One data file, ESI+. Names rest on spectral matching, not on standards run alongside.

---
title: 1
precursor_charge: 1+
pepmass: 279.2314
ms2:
  67.0550: 68  # C5H7+
  69.0706: 10  # C5H9+
  79.0550: 7  # C6H7+
  81.0706: 100  # C6H9+
  83.0862: 8  # C6H11+
  93.0705: 12  # C7H9+
  95.0861: 96  # C7H11+
  107.0860: 11  # C8H11+
  109.1016: 40  # C8H13+
  119.0860: 5  # C9H11+
  121.1015: 9  # C9H13+
  123.1171: 25  # C9H15+
  135.1171: 11  # C10H15+
  137.1326: 16  # C10H17+
  147.1170: 6  # C11H15+
  149.0235: 6
  149.1327: 8  # C11H17+
  151.1482: 7  # C11H19+
  173.1327: 11
  209.1537: 6  # C13H21O2+ (loss of C5H10)
  261.2215: 6  # C18H29O+ (loss of H2O)
  279.2321: 44  # C18H31O2+ precursor
ID: The ion is C18H31O2+.

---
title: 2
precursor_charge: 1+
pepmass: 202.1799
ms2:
  57.0707: 1
  62.0608: 16  # C2H8NO+
  85.0654: 2  # C5H9O+
  102.0918: 46  # C5H12NO+
  123.1171: 2  # C9H15+ (loss of C2H9NO2)
  146.1177: 2  # C7H16NO2+ (loss of C4H8)
  202.1803: 100  # C11H24NO2+ precursor
ID: Level 2: 4-Hydroxy-1-(2-hydroxyethyl)-2,2,6,6-tetramethylpiperidine | C11H23NO2 | [M+H]+ | CC1(C)CC(O)CC(C)(C)N1CCO Stereochemistry is not determined.

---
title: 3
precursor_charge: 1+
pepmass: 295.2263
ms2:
  67.0550: 30  # C5H7+
  71.0863: 24  # C5H11+
  79.0549: 22  # C6H7+
  81.0706: 60  # C6H9+
  83.0861: 20  # C6H11+
  93.0705: 34  # C7H9+
  95.0861: 28  # C7H11+
  102.0919: 23
  105.0703: 18  # C8H9+
  107.0860: 23  # C8H11+
  109.1016: 22  # C8H13+
  121.1016: 20  # C9H13+
  123.1172: 36  # C9H15+
  133.0650: 34  # C9H9O+
  133.1015: 20  # C10H13+
  135.1169: 21  # C10H15+
  147.1172: 19  # C11H15+
  151.1119: 23  # C10H15O+
  179.1430: 17  # C12H19O+
  202.1075: 19
  277.2164: 100  # C18H29O2+ (loss of H2O)
  295.2269: 69  # C18H31O3+ precursor
ID: The ion is C18H31O3+. Likely class: Fatty Acyls.

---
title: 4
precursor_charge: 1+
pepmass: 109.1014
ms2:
  55.0551: 6  # C4H7+ (loss of C4H6)
  65.0394: 2
  67.0550: 100  # C5H7+ (loss of C3H6)
  69.0706: 4
  78.9977: 3
  79.0549: 15  # C6H7+ (loss of C2H6)
  80.9933: 3
  81.0706: 46  # C6H9+ (loss of C2H4)
  97.0082: 12
  99.0038: 38
  100.0249: 2
  105.0038: 3
  107.0858: 3
  109.1016: 94  # C8H13+ precursor
ID: The ion is C8H13+.

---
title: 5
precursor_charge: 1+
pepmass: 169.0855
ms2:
  56.9657: 9
  79.0548: 3
  80.9456: 4
  81.0705: 36  # C6H9+ (loss of C3H4O3)
  84.9604: 8
  85.0655: 3
  95.0861: 6  # C7H11+ (loss of C2H2O3)
  99.0810: 3
  109.0652: 100  # C7H9O+ (loss of C2H4O2)
  111.0444: 17  # C6H7O2+ (loss of C3H6O)
  116.9666: 8
  123.0807: 38  # C8H11O+ (loss of CH2O2)
  123.1172: 4
  127.0759: 9  # C7H11O2+ (loss of C2H2O)
  130.9822: 15
  141.0913: 5  # C8H13O2+ (loss of CO)
  144.9980: 7
  151.0757: 4  # C9H11O2+ (loss of H2O)
  154.9417: 6
  159.0135: 8
  162.9206: 3
  169.0859: 22  # C9H13O3+ precursor
ID: C9H13O3+; most likely C9H12O3 as [M+H]+. No structure assigned.
Chance of each structure for C9H12O3 [M+H]+: 3-methyl-2-(3-oxobutyl)-2H-furan-5-one, CC(=O)CCC1OC(=O)C=C1C: 0.18; 3,5-dimethyl-5-(2-oxopropyl)furan-2-one, CC(=O)CC1(C)C=C(C)C(=O)O1: 0.14; CC(=O)CCC1=C(C)COC1=O (in silico): 0.07; CC(=O)CC1OC(=O)C(C)=C1C (in silico): 0.03; not listed: 0.58

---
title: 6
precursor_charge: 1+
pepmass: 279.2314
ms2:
  67.0550: 68  # C5H7+
  69.0705: 7  # C5H9+
  79.0549: 6  # C6H7+
  81.0705: 100  # C6H9+
  83.0862: 8  # C6H11+
  93.0704: 9  # C7H9+
  95.0860: 92  # C7H11+
  107.0860: 11  # C8H11+
  109.1015: 42  # C8H13+
  121.1015: 10  # C9H13+
  123.1171: 28  # C9H15+
  131.0857: 5  # C10H11+
  135.1170: 11  # C10H15+
  137.1326: 21  # C10H17+
  147.1171: 7  # C11H15+
  149.0235: 14
  149.1326: 9  # C11H17+
  151.1483: 7  # C11H19+
  173.1327: 12
  232.9285: 6
  261.2214: 6  # C18H29O+ (loss of H2O)
  279.2321: 41  # C18H31O2+ precursor
ID: The ion is C18H31O2+.

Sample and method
Acquired on: Q Exactive
Preparation in this study: Chemical standards in plate wells, analysed by LC-MS/MS on a Q Exactive.
Method: Q Exactive, re-run after instrument repair
Run type: standard
Material: chemical standards (plate 2)
Title: MSMS-Chooser - GNPS00002 CORRECT
Keywords: GNPS, MSMS-Chooser, Chemical Standards
